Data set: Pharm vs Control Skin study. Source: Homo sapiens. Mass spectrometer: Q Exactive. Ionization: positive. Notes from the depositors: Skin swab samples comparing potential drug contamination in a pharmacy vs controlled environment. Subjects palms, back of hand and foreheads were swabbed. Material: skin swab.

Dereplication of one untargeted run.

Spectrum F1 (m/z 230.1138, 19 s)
strong (>30%): 70.0655 [C4H8N+] 115.0867 [C5H11N2O+] 184.1085 [C8H14N3O2+ (CH2O2 lost)]
medium (5-30%): 70.0292 [C3H4NO+] 86.0601 [C4H8NO+] 98.0601 [C5H8NO+] 155.9747 194.0815 212.1048 230.1140 [C9H16N3O4+ precursor]
Annotation: The ion is C9H16N3O4+. Likely class: Carboxylic acids and derivatives. (p = 0.98)

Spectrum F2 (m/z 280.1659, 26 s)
strong (>30%): 70.0655 [C4H8N+] 115.0866 [C5H11N2O+]
medium (5-30%): 119.9256 120.0810 [C8H10N+] 166.0862 [C9H12NO2+] 263.1398 [C14H19N2O3+ (NH3 lost)]
weak (<5%): 66.0462 253.7912 262.1068 269.2196
Annotation: C14H22N3O3+; most likely C14H21N3O3 as [M+H]+. No structure assigned. Likely class: Carboxylic acids and derivatives. (p = 0.99).
Possible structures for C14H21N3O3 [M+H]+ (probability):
2-[[(2R)-2,5-diaminopentanoyl]amino]-3-phenylpropanoic acid, NCCCC(N)C(=O)NC(Cc1ccccc1)C(=O)O (in silico), p=16%
something else, p=84%

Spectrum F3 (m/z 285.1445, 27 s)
strong (>30%): 121.0397 [C6H5N2O+] 139.0505 [C6H7N2O2+] 267.1336 [C13H19N2O4+ (H2O lost)] 285.1439 [C13H21N2O5+ precursor]
medium (5-30%): 70.0657 [C4H8N+] 71.0496 [C4H7O+] 97.0651 [C6H9O+] 153.0410 235.1087 [C12H15N2O3+ (CH6O2 lost)] 253.1179 [C12H17N2O4+ (CH4O lost)]
Annotation: The ion is C13H21N2O5+. (p = 0.90)

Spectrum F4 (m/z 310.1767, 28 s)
strong (>30%): 120.0808 [C8H10N+] 264.1704 [C14H22N3O2+ (CH2O2 lost)] 310.1763 [C15H24N3O4+ precursor]
medium (5-30%): 132.0808 [C9H10N+] 166.0860 [C9H12NO2+] 219.1490 [C13H19N2O+ (C2H5NO3 lost)] 237.1601 [C13H21N2O2+ (C2H3NO2 lost)] 246.1600 [C14H20N3O+ (CH2O2 + H2O lost)] 264.1227 [C14H18NO4+ (CH6N2 lost)] 292.1193
Annotation: C15H24N3O4+; most likely C15H23N3O4 as [M+H]+. No structure assigned. Likely class: Carboxylic acids and derivatives. (p = 0.86)

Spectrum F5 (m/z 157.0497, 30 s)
strong (>30%): 97.0649 111.0077 [C5H3O3+ (C2H6O lost)] 129.0183 [C5H5O4+ (C2H4 lost)] 139.0391 [C7H7O3+ (H2O lost)]
medium (5-30%): 69.0703 [C5H9+ (C2O4 lost)] 97.0285 [C5H5O2+ (C2H4O2 lost)] 99.0441 [C5H7O2+ (C2H2O2 lost)] 111.0807 139.0753 157.0497 [C7H9O4+ precursor]
Annotation: The ion is C7H9O4+. (p = 1.00)

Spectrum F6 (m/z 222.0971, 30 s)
strong (>30%): 95.0128 [C5H3O2+] 139.0391 [C7H7O3+ (CH9NO3 lost)] 141.0183 [C6H5O4+ (C2H11NO2 lost)] 157.0497 [C7H9O4+ (CH7NO2 lost)] 205.0709 [C8H13O6+ (NH3 lost)]
medium (5-30%): 57.0339 [C3H5O+] 85.0286 [C4H5O2+] 97.0284 [C5H5O2+] 113.0234 [C5H5O3+] 129.0182 [C5H5O4+ (C3H11NO2 lost)]
Annotation: C8H16NO6+; most likely C8H12O6 as [M+NH4]+. No structure assigned. (p = 0.98).
Possible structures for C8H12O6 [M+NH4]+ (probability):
3-O-Ethyl-ascorbic acid, CCOC1=C(O)C(=O)OC1C(O)CO, p=44%
something else, p=56%

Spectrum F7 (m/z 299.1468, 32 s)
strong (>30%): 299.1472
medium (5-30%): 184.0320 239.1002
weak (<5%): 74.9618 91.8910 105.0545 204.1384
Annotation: Unknown.

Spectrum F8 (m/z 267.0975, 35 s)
strong (>30%): 139.0502 [C6H7N2O2+] 249.0874 [C12H13N2O4+ (H2O lost)] 267.0968 [C12H15N2O5+ precursor]
medium (5-30%): 57.0341 [C3H5O+] 59.0039 87.8962 99.0443 [C5H7O2+] 121.0401 [C6H5N2O+]
Annotation: Tentative composition C12H15N2O5+. (p = 0.55)

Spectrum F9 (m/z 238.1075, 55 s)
strong (>30%): 89.0598 [C4H9O2+] 133.0859 [C6H13O3+]
weak (<5%): 123.0437 123.0803 151.0965 163.0743 177.1124 179.0704 193.0858 221.0802
Annotation: The ion is C12H16NO4+. (p = 1.00)

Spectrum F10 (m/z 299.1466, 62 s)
strong (>30%): 299.1467 [C13H24NaO6+ precursor]
medium (5-30%): 281.1365 [C13H22NaO5+ (H2O lost)]
weak (<5%): 120.0116 152.9343 239.1253 [C11H20NaO4+ (C2H4O2 lost)] 261.2916
Annotation: The ion is C13H24NaO6+. (p = 0.95)

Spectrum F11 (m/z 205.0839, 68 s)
strong (>30%): 85.0287 [C4H5O2+] 95.0129 [C5H3O2+] 139.0389 [C7H7O3+ (C3H7Na lost)] 141.0183 146.0601 147.0420 [C7H8NaO2+ (C3H6O lost)] 188.0708 205.0837 [C10H14NaO3+ precursor]
medium (5-30%): 113.0231 [C5H5O3+ (C5H9Na lost)] 157.0497
Annotation: The ion is C10H14NaO3+. This ion alone may not settle the call. (p = 0.97)

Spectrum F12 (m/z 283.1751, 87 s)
strong (>30%): 89.0598 [C4H9O2+] 133.0860 [C6H13O3+]
medium (5-30%): 177.1118 [C8H17O4+]
weak (<5%): 265.1404 283.1761 [C12H27O7+ precursor]
Annotation: The ion is C12H27O7+. Likely class: Organooxygen compounds. (p = 1.00)
